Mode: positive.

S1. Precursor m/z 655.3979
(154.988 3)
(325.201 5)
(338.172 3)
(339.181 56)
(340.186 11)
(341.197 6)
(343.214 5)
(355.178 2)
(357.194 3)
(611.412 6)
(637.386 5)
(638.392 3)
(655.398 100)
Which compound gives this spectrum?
The ion is C40H56NaO6+. It comes off at 5.7 min.
Peak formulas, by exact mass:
325.201: C18H29O5+
339.181: C18H27O6+
341.197: C18H29O6+
637.386: C40H54NaO5+ (loss of H2O)
655.398: precursor

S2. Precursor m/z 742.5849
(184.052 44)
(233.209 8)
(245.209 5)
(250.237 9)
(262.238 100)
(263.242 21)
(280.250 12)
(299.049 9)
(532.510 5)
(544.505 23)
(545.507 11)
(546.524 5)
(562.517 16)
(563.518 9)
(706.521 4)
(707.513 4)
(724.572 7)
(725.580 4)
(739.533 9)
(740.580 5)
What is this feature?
Lipid HexCer 36:2;O3 (C42H79NO9, [M+H]+); chains and positions are not fixed. It comes off at 9.7 min.
Peak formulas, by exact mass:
184.052: C12H8O2+•
262.238: C14H32NO3+
532.510: C35H66NO2+
546.524: C36H68NO2+
563.518: C40H67O+
724.572: C42H78NO8+ (loss of H2O)

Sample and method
Organism: Sarcophyton glaucum
Mass spectrometer: maXis
Sample: material: soft coral crude extract; extract: dichloromethane-methanol (1:1); setting: Short Drop-Off; method: C18 reverse phase, ESI positive, maXis; strain: S. glaucum clade F; latitude and longitude as deposited: 7.27 N, 134.53 E
Title: Sarcophyton coral samples from Palau
Repository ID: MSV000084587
